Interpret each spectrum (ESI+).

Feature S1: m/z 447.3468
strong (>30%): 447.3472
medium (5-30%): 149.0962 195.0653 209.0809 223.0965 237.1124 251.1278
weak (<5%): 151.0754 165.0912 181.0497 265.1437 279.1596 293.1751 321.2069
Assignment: Tentative composition C28H47O4+. Estimated probability 0.75. Elutes at 7.1 min.
Peak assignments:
149.0962 = C10H13O+
151.0754 = C9H11O2+
165.0912 = C10H13O2+
181.0497 = C9H9O4+
195.0653 = C10H11O4+
209.0809 = C11H13O4+
223.0965 = C12H15O4+
237.1124 = C13H17O4+
251.1278 = C14H19O4+
265.1437 = C15H21O4+
279.1596 = C16H23O4+
293.1751 = C17H25O4+
321.2069 = C19H29O4+
447.3472 = precursor

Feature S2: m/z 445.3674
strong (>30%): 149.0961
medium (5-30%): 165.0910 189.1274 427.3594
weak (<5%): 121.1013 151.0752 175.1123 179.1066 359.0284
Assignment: Ion formula C29H49O3+; adduct and structure open. Class: Prenol lipids. Estimated probability 1.00. Elutes at 7.2 min.
Peak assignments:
149.0961 = C10H13O+
165.0910 = C10H13O2+
189.1274 = C13H17O+

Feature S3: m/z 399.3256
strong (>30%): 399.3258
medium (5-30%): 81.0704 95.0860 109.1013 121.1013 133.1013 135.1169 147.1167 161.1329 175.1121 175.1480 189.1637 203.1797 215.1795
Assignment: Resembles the [M+H-2H2O]+ spectrum of ChenoDeoxyCholic acid (CC(CCC(=O)O)C1CCC2C3C(O)CC4CC(O)CCC4(C)C3CCC12C, m/z 357.2788); the precursor differs by +C3H6. 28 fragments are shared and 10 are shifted. Ion formula C27H43O2+. The scaffold is a hypothesis. Elutes at 7.2 min.
Peak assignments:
81.0704 = C6H9+
95.0860 = C7H11+
109.1013 = C8H13+
133.1013 = C10H13+
135.1169 = C10H15+
147.1167 = C11H15+
161.1329 = C12H17+
175.1480 = C13H19+
189.1637 = C14H21+
203.1797 = C15H23+
215.1795 = C16H23+
399.3258 = precursor

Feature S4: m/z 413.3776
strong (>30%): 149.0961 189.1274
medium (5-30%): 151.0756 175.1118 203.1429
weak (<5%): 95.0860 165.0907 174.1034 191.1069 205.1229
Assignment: Ion formula C29H49O+; adduct and structure open. Class: Prenol lipids. Estimated probability 1.00. Elutes at 7.3 min.
Peak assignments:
149.0961 = C10H13O+
175.1118 = C12H15O+
189.1274 = C13H17O+
203.1429 = C14H19O+

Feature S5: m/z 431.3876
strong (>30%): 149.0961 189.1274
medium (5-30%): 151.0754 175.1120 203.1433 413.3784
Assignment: Ion formula C29H51O2+; adduct and structure open. Class: Prenol lipids. Estimated probability 1.00. Elutes at 7.3 min.
Peak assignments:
149.0961 = C10H13O+
151.0754 = C9H11O2+
175.1120 = C12H15O+
189.1274 = C13H17O+
203.1433 = C14H19O+
413.3784 = C29H49O+

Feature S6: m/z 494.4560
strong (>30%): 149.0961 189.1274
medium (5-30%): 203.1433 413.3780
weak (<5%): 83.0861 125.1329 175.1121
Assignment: Ion formula C31H60NO3+; adduct and structure open. Class: Prenol lipids. Estimated probability 0.96. Elutes at 7.3 min.
Peak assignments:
149.0961 = C10H13O+
175.1121 = C12H15O+
189.1274 = C13H17O+
203.1433 = C14H19O+
413.3780 = C29H49O+

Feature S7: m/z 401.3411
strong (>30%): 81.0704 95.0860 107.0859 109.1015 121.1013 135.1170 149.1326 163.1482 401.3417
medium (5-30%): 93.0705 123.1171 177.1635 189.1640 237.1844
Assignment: Level 3: related to the [M+H-H2O]+ ion of Lithocholic acid, CC(CCC(=O)O)C1CCC2C3CCC4CC(O)CCC4(C)C3CCC12C, with +C3H6 (+42.0470 Da). (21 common, 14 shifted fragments) That gives C27H45O2+. The formula is firmer than the structure. Elutes at 7.3 min.
Peak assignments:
81.0704 = C6H9+
93.0705 = C7H9+
95.0860 = C7H11+
107.0859 = C8H11+
109.1015 = C8H13+
123.1171 = C9H15+
135.1170 = C10H15+
149.1326 = C11H17+
163.1482 = C12H19+
177.1635 = C13H21+
189.1640 = C14H21+
237.1844 = C15H25O2+
401.3417 = precursor

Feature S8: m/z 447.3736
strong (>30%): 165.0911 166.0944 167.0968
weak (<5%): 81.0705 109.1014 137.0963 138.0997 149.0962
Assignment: Unassigned. Elutes at 7.3 min.

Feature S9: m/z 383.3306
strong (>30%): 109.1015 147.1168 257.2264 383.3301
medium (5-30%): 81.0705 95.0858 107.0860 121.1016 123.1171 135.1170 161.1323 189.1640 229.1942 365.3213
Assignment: Ion formula C27H43O+; adduct and structure open. Class: Steroids and steroid derivatives. Estimated probability 1.00. Elutes at 7.3 min.
Peak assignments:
81.0705 = C6H9+
95.0858 = C7H11+
107.0860 = C8H11+
109.1015 = C8H13+
123.1171 = C9H15+
135.1170 = C10H15+
147.1168 = C11H15+
161.1323 = C12H17+
189.1640 = C14H21+
257.2264 = C19H29+
365.3213 = C27H41+
383.3301 = precursor

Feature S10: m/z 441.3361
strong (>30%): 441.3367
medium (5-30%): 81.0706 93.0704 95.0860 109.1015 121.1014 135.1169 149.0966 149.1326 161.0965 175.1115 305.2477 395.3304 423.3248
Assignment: Ion formula C29H45O3+; adduct and structure open. Class: Steroids and steroid derivatives. Estimated probability 1.00. Elutes at 7.3 min.
Peak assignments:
81.0706 = C6H9+
93.0704 = C7H9+
95.0860 = C7H11+
109.1015 = C8H13+
135.1169 = C10H15+
149.0966 = C10H13O+
149.1326 = C11H17+
161.0965 = C11H13O+
175.1115 = C12H15O+
305.2477 = C20H33O2+
395.3304 = C28H43O+
423.3248 = C29H43O2+
441.3367 = precursor

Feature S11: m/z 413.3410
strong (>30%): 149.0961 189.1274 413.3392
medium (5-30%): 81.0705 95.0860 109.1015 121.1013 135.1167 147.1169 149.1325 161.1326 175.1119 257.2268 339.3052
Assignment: Ion formula C28H45O2+; adduct and structure open. Class: Steroids and steroid derivatives. Estimated probability 0.98. Elutes at 7.4 min.
Peak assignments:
81.0705 = C6H9+
95.0860 = C7H11+
109.1015 = C8H13+
135.1167 = C10H15+
147.1169 = C11H15+
149.0961 = C10H13O+
149.1325 = C11H17+
161.1326 = C12H17+
175.1119 = C12H15O+
189.1274 = C13H17O+
257.2268 = C19H29+
339.3052 = C25H39+
413.3392 = precursor

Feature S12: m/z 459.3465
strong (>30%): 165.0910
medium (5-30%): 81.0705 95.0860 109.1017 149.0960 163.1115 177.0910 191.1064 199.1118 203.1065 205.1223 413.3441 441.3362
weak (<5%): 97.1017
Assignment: Ion formula C29H47O4+; adduct and structure open. Class: Prenol lipids. Estimated probability 1.00. Elutes at 7.4 min.
Peak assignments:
81.0705 = C6H9+
95.0860 = C7H11+
97.1017 = C7H13+
109.1017 = C8H13+
149.0960 = C10H13O+
163.1115 = C11H15O+
165.0910 = C10H13O2+
177.0910 = C11H13O2+
191.1064 = C12H15O2+
199.1118 = C14H15O+
203.1065 = C13H15O2+
205.1223 = C13H17O2+
441.3362 = C29H45O3+

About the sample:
Organism or sample type: Mus musculus
Instrument: Q Exactive
Preparation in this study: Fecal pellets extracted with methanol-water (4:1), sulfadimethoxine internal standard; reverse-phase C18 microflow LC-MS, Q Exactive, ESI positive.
Sample: extract: methanol-water (4:1); material: feces; treatment: iron-supplemented diet (0.6% Fe); method: C18 reverse phase, ESI positive, Q Exactive, microflow; time: day 96; health: healthy; diet phase: returned to normal diet
Study: 09182020 Mouse diet study microflow
Accession: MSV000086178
